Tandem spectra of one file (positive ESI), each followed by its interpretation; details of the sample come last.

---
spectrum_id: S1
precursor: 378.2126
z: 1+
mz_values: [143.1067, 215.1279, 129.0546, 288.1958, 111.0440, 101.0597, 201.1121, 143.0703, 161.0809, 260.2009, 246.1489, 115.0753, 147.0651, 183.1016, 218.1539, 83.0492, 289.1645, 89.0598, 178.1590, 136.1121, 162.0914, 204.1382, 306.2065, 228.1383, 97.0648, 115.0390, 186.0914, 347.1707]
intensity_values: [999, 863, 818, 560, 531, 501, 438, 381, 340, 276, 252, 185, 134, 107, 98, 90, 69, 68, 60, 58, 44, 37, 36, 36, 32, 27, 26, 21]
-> The ion is C17H32NO8+. Confidence 0.99. Observed at 551 s.
Peak formulas, by exact mass: 289.1645 C14H25O6+ (C3H7NO2 lost) | 246.1489 C15H20NO2+ | 218.1539 C14H20NO+ | 215.1279 C11H19O4+ | 201.1121 C10H17O4+ | 183.1016 C10H15O3+ | 178.1590 C12H20N+ | 162.0914 C10H12NO+ | 161.0809 C7H13O4+ | 147.0651 C6H11O4+ | 143.1067 C8H15O2+ | 143.0703 C7H11O3+ | 115.0753 C6H11O2+ | 111.0440 C6H7O2+ | 101.0597 C5H9O2+ | 89.0598 C4H9O2+ | 83.0492 C5H7O+

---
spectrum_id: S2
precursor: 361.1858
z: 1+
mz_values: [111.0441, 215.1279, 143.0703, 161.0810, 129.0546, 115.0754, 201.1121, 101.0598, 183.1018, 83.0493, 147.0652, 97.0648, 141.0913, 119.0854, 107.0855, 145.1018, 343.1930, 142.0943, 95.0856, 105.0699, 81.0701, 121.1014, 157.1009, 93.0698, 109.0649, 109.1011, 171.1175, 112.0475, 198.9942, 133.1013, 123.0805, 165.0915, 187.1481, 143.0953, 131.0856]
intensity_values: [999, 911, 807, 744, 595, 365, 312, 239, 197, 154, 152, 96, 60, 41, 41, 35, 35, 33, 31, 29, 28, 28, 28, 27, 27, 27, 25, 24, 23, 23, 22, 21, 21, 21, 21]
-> Likely formula C17H28O8 ([M+H]+, ion C17H29O8+). Confidence 0.97. Observed at 543 s.
Peak formulas, by exact mass: 215.1279 C11H19O4+ | 201.1121 C10H17O4+ | 183.1018 C10H15O3+ | 161.0810 C7H13O4+ | 147.0652 C6H11O4+ | 143.0703 C7H11O3+ | 141.0913 C8H13O2+ | 119.0854 C9H11+ | 115.0754 C6H11O2+ | 111.0441 C6H7O2+ | 107.0855 C8H11+ | 101.0598 C5H9O2+ | 97.0648 C6H9O+ | 83.0493 C5H7O+

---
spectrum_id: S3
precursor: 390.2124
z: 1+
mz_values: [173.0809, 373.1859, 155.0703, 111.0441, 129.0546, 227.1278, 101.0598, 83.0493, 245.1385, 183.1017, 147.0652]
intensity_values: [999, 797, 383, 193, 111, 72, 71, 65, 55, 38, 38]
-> Likely formula C18H28O8 ([M+NH4]+, ion C18H32NO8+). Likely class: Carboxylic acids and derivatives. Confidence 1.00. Observed at 556 s.
Peak formulas, by exact mass: 373.1859 C18H29O8+ (NH3 lost) | 245.1385 C12H21O5+ | 227.1278 C12H19O4+ | 173.0809 C8H13O4+ | 155.0703 C8H11O3+ | 111.0441 C6H7O2+ | 101.0598 C5H9O2+ | 83.0493 C5H7O+
Chance of each structure for C18H28O8 [M+NH4]+: O=C1CCCCC(=O)OCCOC(=O)CCCCC(=O)OCCCCO1 (in silico), p=11% | something else, p=89%

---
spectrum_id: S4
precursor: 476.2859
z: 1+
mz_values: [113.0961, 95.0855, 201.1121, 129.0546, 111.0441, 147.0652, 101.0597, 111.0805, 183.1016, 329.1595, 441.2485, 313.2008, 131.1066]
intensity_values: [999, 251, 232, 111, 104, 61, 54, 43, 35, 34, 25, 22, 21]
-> Likely formula C23H38O9 ([M+NH4]+, ion C23H42NO9+). Confidence 0.77. Observed at 550 s.
Peak formulas, by exact mass: 201.1121 C10H17O4+ | 147.0652 C6H11O4+ | 113.0961 C7H13O+ | 111.0805 C7H11O+ | 111.0441 C6H7O2+ | 101.0597 C5H9O2+ | 95.0855 C7H11+

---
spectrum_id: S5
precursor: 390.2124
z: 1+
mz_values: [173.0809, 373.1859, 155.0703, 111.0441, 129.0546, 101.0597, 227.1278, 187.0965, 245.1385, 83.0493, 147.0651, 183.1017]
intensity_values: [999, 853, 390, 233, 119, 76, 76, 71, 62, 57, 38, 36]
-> Likely formula C18H28O8 ([M+NH4]+, ion C18H32NO8+). Confidence 1.00. Observed at 549 s.
Peak formulas, by exact mass: 373.1859 C18H29O8+ (NH3 lost) | 245.1385 C12H21O5+ | 227.1278 C12H19O4+ | 187.0965 C9H15O4+ | 173.0809 C8H13O4+ | 155.0703 C8H11O3+ | 111.0441 C6H7O2+ | 101.0597 C5H9O2+ | 83.0493 C5H7O+
Chance of each structure for C18H28O8 [M+NH4]+: O=C1CCCCC(=O)OCCOC(=O)CCCCC(=O)OCCCCO1 (in silico), p=11% | something else, p=89%

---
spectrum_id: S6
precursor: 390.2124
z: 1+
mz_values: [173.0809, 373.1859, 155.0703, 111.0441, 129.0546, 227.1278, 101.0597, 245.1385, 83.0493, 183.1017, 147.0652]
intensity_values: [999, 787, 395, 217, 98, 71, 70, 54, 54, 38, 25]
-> Likely formula C18H28O8 ([M+NH4]+, ion C18H32NO8+). Confidence 1.00. Observed at 544 s.
Peak formulas, by exact mass: 373.1859 C18H29O8+ (NH3 lost) | 245.1385 C12H21O5+ | 227.1278 C12H19O4+ | 173.0809 C8H13O4+ | 155.0703 C8H11O3+ | 111.0441 C6H7O2+ | 101.0597 C5H9O2+ | 83.0493 C5H7O+
Chance of each structure for C18H28O8 [M+NH4]+: O=C1CCCCC(=O)OCCOC(=O)CCCCC(=O)OCCCCO1 (in silico), p=11% | something else, p=89%

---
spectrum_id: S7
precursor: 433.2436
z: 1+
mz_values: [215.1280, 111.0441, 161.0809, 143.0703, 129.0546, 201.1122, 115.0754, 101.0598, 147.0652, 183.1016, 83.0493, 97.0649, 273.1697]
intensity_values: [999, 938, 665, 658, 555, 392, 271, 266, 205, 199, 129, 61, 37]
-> Likely formula C21H36O9 ([M+H]+, ion C21H37O9+). Confidence 0.75. Observed at 541 s.
Peak formulas, by exact mass: 215.1280 C11H19O4+ | 201.1122 C10H17O4+ | 183.1016 C10H15O3+ | 161.0809 C7H13O4+ | 147.0652 C6H11O4+ | 143.0703 C7H11O3+ | 115.0754 C6H11O2+ | 111.0441 C6H7O2+ | 101.0598 C5H9O2+ | 97.0649 C6H9O+ | 83.0493 C5H7O+

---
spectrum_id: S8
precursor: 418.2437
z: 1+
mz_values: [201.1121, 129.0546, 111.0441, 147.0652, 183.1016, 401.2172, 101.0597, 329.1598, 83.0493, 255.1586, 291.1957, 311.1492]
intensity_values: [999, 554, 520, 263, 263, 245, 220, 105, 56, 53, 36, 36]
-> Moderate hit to (AA-BD)2 cylic, O=C1CCCCC(=O)OCCCCOC(=O)CCCCC(=O)OCCCCO1; C20H32O8 as [M+NH4]+. The formula is firmer than the structure. Observed at 550 s.
Peak formulas, by exact mass: 401.2172 C20H33O8+ (NH3 lost) | 255.1586 C14H23O4+ | 201.1121 C10H17O4+ | 183.1016 C10H15O3+ | 147.0652 C6H11O4+ | 111.0441 C6H7O2+ | 101.0597 C5H9O2+ | 83.0493 C5H7O+

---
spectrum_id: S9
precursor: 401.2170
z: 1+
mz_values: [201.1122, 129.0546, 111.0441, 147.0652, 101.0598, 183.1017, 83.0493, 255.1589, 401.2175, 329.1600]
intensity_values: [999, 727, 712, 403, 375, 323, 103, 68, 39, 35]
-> The ion is C20H33O8+. Likely class: Carboxylic acids and derivatives. Confidence 1.00. Observed at 555 s.
Peak formulas, by exact mass: 401.2175 precursor | 255.1589 C14H23O4+ | 201.1122 C10H17O4+ | 183.1017 C10H15O3+ | 147.0652 C6H11O4+ | 111.0441 C6H7O2+ | 101.0598 C5H9O2+ | 83.0493 C5H7O+

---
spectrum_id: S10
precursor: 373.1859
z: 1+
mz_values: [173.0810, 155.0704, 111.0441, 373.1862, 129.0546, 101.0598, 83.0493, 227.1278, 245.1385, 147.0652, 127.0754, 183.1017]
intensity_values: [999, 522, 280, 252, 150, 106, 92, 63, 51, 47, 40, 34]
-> The ion is C18H29O8+. Confidence 0.92. Observed at 541 s.
Peak formulas, by exact mass: 373.1862 precursor | 245.1385 C12H21O5+ | 227.1278 C12H19O4+ | 173.0810 C8H13O4+ | 155.0704 C8H11O3+ | 147.0652 C6H11O4+ | 111.0441 C6H7O2+ | 101.0598 C5H9O2+ | 83.0493 C5H7O+

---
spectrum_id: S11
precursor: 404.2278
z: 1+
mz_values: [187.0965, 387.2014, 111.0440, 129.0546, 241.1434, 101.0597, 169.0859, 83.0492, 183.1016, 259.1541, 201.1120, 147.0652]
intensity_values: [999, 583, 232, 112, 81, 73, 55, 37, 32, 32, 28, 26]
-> Likely formula C19H30O8 ([M+NH4]+, ion C19H34NO8+). Confidence 1.00. Observed at 553 s.
Peak formulas, by exact mass: 387.2014 C19H31O8+ (NH3 lost) | 241.1434 C13H21O4+ | 187.0965 C9H15O4+ | 169.0859 C9H13O3+ | 111.0440 C6H7O2+ | 101.0597 C5H9O2+

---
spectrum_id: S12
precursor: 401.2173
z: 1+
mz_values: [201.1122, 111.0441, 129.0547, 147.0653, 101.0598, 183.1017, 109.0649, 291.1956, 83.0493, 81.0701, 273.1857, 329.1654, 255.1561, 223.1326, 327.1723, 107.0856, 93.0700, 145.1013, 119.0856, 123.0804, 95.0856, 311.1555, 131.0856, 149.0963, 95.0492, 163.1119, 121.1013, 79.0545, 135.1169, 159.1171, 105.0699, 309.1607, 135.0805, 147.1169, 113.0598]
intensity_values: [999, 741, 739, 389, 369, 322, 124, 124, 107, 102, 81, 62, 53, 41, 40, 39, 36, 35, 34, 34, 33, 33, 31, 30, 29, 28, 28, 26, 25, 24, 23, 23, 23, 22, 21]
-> The ion is C20H33O8+. Likely class: Carboxylic acids and derivatives. Confidence 1.00. Observed at 548 s.
Peak formulas, by exact mass: 291.1956 C18H27O3+ | 273.1857 C18H25O2+ | 223.1326 C13H19O3+ | 201.1122 C10H17O4+ | 183.1017 C10H15O3+ | 147.0653 C6H11O4+ | 111.0441 C6H7O2+ | 109.0649 C7H9O+ | 101.0598 C5H9O2+ | 83.0493 C5H7O+ | 81.0701 C6H9+

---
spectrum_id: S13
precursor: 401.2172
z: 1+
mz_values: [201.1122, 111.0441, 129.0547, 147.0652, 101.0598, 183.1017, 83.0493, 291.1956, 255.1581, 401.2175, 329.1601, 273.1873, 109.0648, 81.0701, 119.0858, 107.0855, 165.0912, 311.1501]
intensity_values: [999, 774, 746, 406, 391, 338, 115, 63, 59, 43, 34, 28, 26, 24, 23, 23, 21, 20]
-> The ion is C20H33O8+. Likely class: Carboxylic acids and derivatives. Confidence 1.00. Observed at 542 s.
Peak formulas, by exact mass: 401.2175 precursor | 291.1956 C18H27O3+ | 201.1122 C10H17O4+ | 183.1017 C10H15O3+ | 147.0652 C6H11O4+ | 111.0441 C6H7O2+ | 101.0598 C5H9O2+ | 83.0493 C5H7O+

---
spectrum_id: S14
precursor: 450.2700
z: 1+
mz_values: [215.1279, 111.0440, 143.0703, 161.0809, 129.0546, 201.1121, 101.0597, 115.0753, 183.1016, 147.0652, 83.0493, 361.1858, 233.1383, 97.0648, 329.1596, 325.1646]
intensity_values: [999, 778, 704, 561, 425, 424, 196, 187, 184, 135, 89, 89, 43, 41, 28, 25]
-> Likely formula C21H36O9 ([M+NH4]+, ion C21H40NO9+). Confidence 0.98. Observed at 552 s.
Peak formulas, by exact mass: 361.1858 C17H29O8+ (C4H11NO lost) | 233.1383 C11H21O5+ | 215.1279 C11H19O4+ | 201.1121 C10H17O4+ | 183.1016 C10H15O3+ | 161.0809 C7H13O4+ | 147.0652 C6H11O4+ | 143.0703 C7H11O3+ | 115.0753 C6H11O2+ | 111.0440 C6H7O2+ | 101.0597 C5H9O2+ | 97.0648 C6H9O+ | 83.0493 C5H7O+

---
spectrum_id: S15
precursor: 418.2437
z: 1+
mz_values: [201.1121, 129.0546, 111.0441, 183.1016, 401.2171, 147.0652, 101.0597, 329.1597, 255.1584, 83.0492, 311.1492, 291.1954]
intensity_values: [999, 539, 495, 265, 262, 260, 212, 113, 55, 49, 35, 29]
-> Tentative: (AA-BD)2 cylic (C20H32O8, [M+NH4]+), O=C1CCCCC(=O)OCCCCOC(=O)CCCCC(=O)OCCCCO1, or a close isomer. Observed at 545 s.
Peak formulas, by exact mass: 401.2171 C20H33O8+ (NH3 lost) | 255.1584 C14H23O4+ | 201.1121 C10H17O4+ | 183.1016 C10H15O3+ | 147.0652 C6H11O4+ | 111.0441 C6H7O2+ | 101.0597 C5H9O2+ | 83.0492 C5H7O+

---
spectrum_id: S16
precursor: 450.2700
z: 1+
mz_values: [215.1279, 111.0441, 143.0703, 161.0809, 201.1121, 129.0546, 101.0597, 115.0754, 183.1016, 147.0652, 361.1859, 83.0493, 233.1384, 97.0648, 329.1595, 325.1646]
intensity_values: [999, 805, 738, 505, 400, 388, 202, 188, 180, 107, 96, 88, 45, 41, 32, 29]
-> Likely formula C21H36O9 ([M+NH4]+, ion C21H40NO9+). Confidence 0.98. Observed at 546 s.
Peak formulas, by exact mass: 361.1859 C17H29O8+ (C4H11NO lost) | 233.1384 C11H21O5+ | 215.1279 C11H19O4+ | 201.1121 C10H17O4+ | 183.1016 C10H15O3+ | 161.0809 C7H13O4+ | 147.0652 C6H11O4+ | 143.0703 C7H11O3+ | 115.0754 C6H11O2+ | 111.0441 C6H7O2+ | 101.0597 C5H9O2+ | 97.0648 C6H9O+ | 83.0493 C5H7O+

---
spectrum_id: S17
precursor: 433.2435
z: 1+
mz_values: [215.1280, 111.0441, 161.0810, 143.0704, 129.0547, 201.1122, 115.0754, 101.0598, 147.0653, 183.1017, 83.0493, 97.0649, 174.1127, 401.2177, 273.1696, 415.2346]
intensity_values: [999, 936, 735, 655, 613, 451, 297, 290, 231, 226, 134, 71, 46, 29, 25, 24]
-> Likely formula C21H36O9 ([M+H]+, ion C21H37O9+). Confidence 0.75. Observed at 548 s.
Peak formulas, by exact mass: 215.1280 C11H19O4+ | 201.1122 C10H17O4+ | 183.1017 C10H15O3+ | 161.0810 C7H13O4+ | 147.0653 C6H11O4+ | 143.0704 C7H11O3+ | 115.0754 C6H11O2+ | 111.0441 C6H7O2+ | 101.0598 C5H9O2+ | 97.0649 C6H9O+ | 83.0493 C5H7O+

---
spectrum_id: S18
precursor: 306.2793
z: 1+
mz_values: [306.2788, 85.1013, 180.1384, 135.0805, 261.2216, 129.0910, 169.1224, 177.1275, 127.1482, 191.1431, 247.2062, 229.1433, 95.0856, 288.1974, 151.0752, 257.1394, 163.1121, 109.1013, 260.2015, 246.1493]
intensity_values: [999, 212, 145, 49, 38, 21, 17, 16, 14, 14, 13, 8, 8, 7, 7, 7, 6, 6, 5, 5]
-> Likely formula C20H35NO ([M+H]+, ion C20H36NO+). Likely class: Benzene and substituted derivatives. Confidence 0.80. Observed at 549 s.
Peak formulas, by exact mass: 306.2788 precursor | 261.2216 C18H29O+ (C2H7N lost) | 247.2062 C17H27O+ (C3H9N lost) | 191.1431 C13H19O+ | 180.1384 C11H18NO+ | 177.1275 C12H17O+ | 135.0805 C9H11O+ | 127.1482 C9H19+ | 85.1013 C6H13+

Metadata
Source given for the study: environmental samples
Acquired on: Q Exactive
Study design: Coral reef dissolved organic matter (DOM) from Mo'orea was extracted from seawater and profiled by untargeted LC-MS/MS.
Setting: coral reef, Mo'orea
Method: Q Exactive LC-MS/MS, PPL extract
Material: seawater DOM (PPL extract)
Title: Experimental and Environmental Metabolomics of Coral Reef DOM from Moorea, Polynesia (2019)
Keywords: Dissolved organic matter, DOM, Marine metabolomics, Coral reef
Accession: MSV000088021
